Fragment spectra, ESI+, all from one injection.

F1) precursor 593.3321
180.1014 40 C10H14NO2+
181.1055 6
273.1586 2
301.1541 100 C17H21N2O3+
302.1569 21
303.1622 3
466.2352 2
Composition C33H45N4O6+; not identified further. Likely class: Tetrapyrroles and derivatives. Eluted at 243 s.

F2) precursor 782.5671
85.0298 3
124.9990 4
146.9817 24 C2H5NaO4P+
184.0732 100
185.0805 6 C9H13O4+
265.2538 5
319.2212 4 C18H32NaO3+
478.3331 3
483.3516 3
577.5150 7
579.5193 4
599.4998 14
600.5067 6
601.5095 5
721.4764 3
723.4902 10 C39H73NaO8P+ (loss of C3H9N)
724.4921 8
782.5598 12 C42H82NNaO8P+ precursor
Composition C42H82NNaO8P+; not identified further. Eluted at 225 s.

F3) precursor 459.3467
119.0851 32 C9H11+
121.0995 24
133.1012 33 C10H13+
145.1009 41 C11H13+
147.1167 33 C11H15+
149.1315 24 C11H17+
159.1167 31 C12H15+
161.1322 37 C12H17+
163.1474 28 C12H19+
173.1319 40 C13H17+
175.1473 40 C13H19+
177.1637 42 C13H21+
187.1481 100 C14H19+
189.1628 63 C14H21+
199.1489 23
201.1635 65 C15H21+
233.1530 86 C15H21O2+
247.1678 25 C16H23O2+
Likely formula C29H46O4 ([M+H]+, ion C29H47O4+). Eluted at 198 s.

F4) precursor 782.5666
86.0957 3
124.9988 3
146.9810 26 C2H5NaO4P+
164.9937 5
184.0733 100
185.0767 5
323.2534 2
577.5214 7
578.5218 5
599.4988 14
600.5080 4
723.4916 7 C39H73NaO8P+ (loss of C3H9N)
724.5016 5
782.5638 12 C42H82NNaO8P+ precursor
Composition C42H82NNaO8P+; not identified further. Likely class: Glycerophospholipids. Eluted at 268 s.

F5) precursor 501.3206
107.0850 33 C8H11+
119.0850 45 C9H11+
133.1006 36 C10H13+
147.1169 38 C11H15+
149.0954 35
159.1166 56 C12H15+
171.1162 41 C13H15+
173.1317 55 C13H17+
175.1479 100 C13H19+
185.1314 56 C14H17+
187.1478 41 C14H19+
199.1481 54 C15H19+
201.1642 49
203.1423 46
231.1378 39
233.1535 34
245.1523 36 C16H21O2+
437.3050 51 C29H41O3+ (loss of CH2O2 + H2O)
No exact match. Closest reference: ilexgeninA, CC1CCC2(C(=O)O)CCC3(C)C(=CCC4C5(C)CCC(O)C(C)(C(=O)O)C5CCC43C)C2C1(C)O ([M+H]+ 503.3367), shifted by -2.0157 (-H2). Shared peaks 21, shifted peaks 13. So [M+H]+ of C30H44O6. The formula is firmer than the structure. Eluted at 177 s.

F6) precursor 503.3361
107.0847 39 C8H11+
119.0846 54 C9H11+
135.1151 31
145.1014 47 C11H13+
147.1158 59 C11H15+
159.1165 44 C12H15+
161.1320 44 C12H17+
173.1324 73 C13H17+
175.1457 30
185.1332 47
187.1475 100 C14H19+
189.1641 47 C14H21+
199.1483 42 C15H19+
201.1637 64 C15H21+
233.1530 70
247.1683 40 C16H23O2+
421.3121 36
439.3171 35 C29H43O3+ (loss of CH2O2 + H2O)
Level 3: C30H46O6 | [M+H]+ | ilexgeninA or isomer | CC1CCC2(C(=O)O)CCC3(C)C(=CCC4C5(C)CCC(O)C(C)(C(=O)O)C5CCC43C)C2C1(C)O. Eluted at 163 s.

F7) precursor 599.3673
121.0994 10
140.0666 67
146.0598 100 C9H8NO+
147.0638 12
160.1188 13
161.1342 14
174.0541 46 C10H8NO2+
175.0569 14
191.1066 10 C12H15O2+
192.0651 93 C10H10NO3+
221.1524 10 C14H21O2+
245.1561 12
337.2502 13 C24H33O+
355.2216 15 C18H31N2O5+
355.2622 59 C24H35O2+
356.2628 17
357.2680 15
597.3808 11
Composition C34H51N2O7+; not identified further. This ion alone may not settle the call. Eluted at 201 s.

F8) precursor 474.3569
133.1001 45 C10H13+
135.1154 46 C10H15+
147.1140 76
149.0954 100 C10H13O+
159.1186 44
161.1315 50 C12H17+
173.1304 46
175.1479 74 C13H19+
177.1640 73 C13H21+
187.1473 71 C14H19+
189.1623 65 C14H21+
193.1581 86 C13H21O+
231.1380 46 C15H19O2+
233.1533 60 C15H21O2+
393.3119 45 C28H41O+ (loss of CH7NO3)
411.3297 91
421.3077 55 C29H41O2+ (loss of 2 H2O + NH3)
439.3189 67 C29H43O3+ (loss of H2O + NH3)
Likely formula C29H44O4 ([M+NH4]+, ion C29H48NO4+). Eluted at 214 s.
Chance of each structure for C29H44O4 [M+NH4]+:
- 0.06 CC(C)=CCCC1=C2C(CC3(C)C2CC(O)C2C4(C)CCC(O)C(C)C4CCC23C)OC1=O
- 0.03 30-Norhederagenin, C=C1CCC2(C(=O)O)CCC3(C)C(=CCC4C5(C)CCC(O)C(C)(CO)C5CCC43C)C2C1
- 0.03 CC1CCCC2(C(=O)O)CCC3(C)C(=CCC4C5(C)CC(=O)C(O)C(C)(C)C5CCC43C)C12
- 0.88 other

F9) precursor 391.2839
119.0841 16 C9H11+
121.1010 16 C9H13+
145.1010 84 C11H13+
147.1160 23 C11H15+
149.1323 31 C11H17+
159.1165 21 C12H15+
161.1323 16 C12H17+
185.1330 14
199.1479 32 C15H19+
201.1639 28 C15H21+
213.1643 24
215.1791 30 C16H23+
227.1784 16 C17H23+
245.1527 14 C16H21O2+
309.2572 100 C23H33+ (loss of CH6O4)
310.2599 18
337.2519 24 C24H33O+ (loss of 3 H2O)
355.2623 39 C24H35O2+ (loss of 2 H2O)
[M+H]+ of 12-Ketolithocholic acid (C24H38O4); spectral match. CC(CCC(=O)O)C1CCC2C3CCC4CC(O)CCC4(C)C3CC(=O)C12C. Eluted at 179 s.

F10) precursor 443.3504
93.0703 47 C7H9+
95.0840 52
105.0696 50 C8H9+
107.0844 55 C8H11+
121.1005 75 C9H13+
133.0995 76 C10H13+
135.1152 81
147.1156 67 C11H15+
149.1298 51
159.1162 52 C12H15+
161.1308 95 C12H17+
163.1474 60 C12H19+
175.1467 73 C13H19+
187.1474 62 C14H19+
189.1635 89 C14H21+
201.1622 100 C15H21+
203.1786 56 C15H23+
407.3297 53
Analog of Soyaspongenol C (CC1(C)C=CC2(C)CCC3(C)C(=CCC4C5(C)CCC(O)C(C)(CO)C5CCC43C)C2C1); mass difference +1.9793, +O -CH2. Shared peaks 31, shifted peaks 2. Likely C29H46O3, observed as [M+H]+. The link is tentative. Eluted at 299 s.

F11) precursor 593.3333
180.1018 40 C10H14NO2+
181.1035 4
273.1604 2
301.1544 100 C17H21N2O3+
302.1561 21
303.1615 3
305.1849 2
467.2462 3
Likely formula C33H44N4O6 ([M+H]+, ion C33H45N4O6+). Likely class: Tetrapyrroles and derivatives. Eluted at 242 s.
Chance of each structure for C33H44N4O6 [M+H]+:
- 0.45 Urobilinogen, CCC1=C(C)C(Cc2[nH]c(Cc3[nH]c(CC4NC(=O)C(C)=C4CC)c(C)c3CCC(=O)O)c(CCC(=O)O)c2C)NC1=O
- 0.55 other

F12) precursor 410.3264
95.0842 11 C7H11+
119.0857 11 C9H11+
121.1012 14 C9H13+
133.1002 14 C10H13+
135.1167 15 C10H15+
147.1163 17 C11H15+
149.1311 14 C11H17+
161.1319 19 C12H17+
175.1463 11 C13H19+
195.1380 14 C12H19O2+
215.1783 16 C16H23+
221.1535 13 C14H21O2+
229.1937 13
235.1685 13 C15H23O2+
247.1681 14
339.2673 13
357.2771 100 C24H37O2+ (loss of 2 H2O + NH3)
358.2802 18
Tentative: Deoxycholic acid (C24H40O4, [M+NH4]+), CC(CCC(=O)O)C1CCC2C3CCC4CC(O)CCC4(C)C3CC(O)C12C, or a close isomer. Could also be ChenoDeoxyCholic acid (CC(CCC(=O)O)C1CCC2C3C(O)CC4CC(O)CCC4(C)C3CCC12C). Eluted at 194 s.

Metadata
Species: Mus musculus
Instrument: impact
Genotype: ApoE knockout
Material: feces
Project: ApoE-Knockout Mice Hypoxia Antibiotics
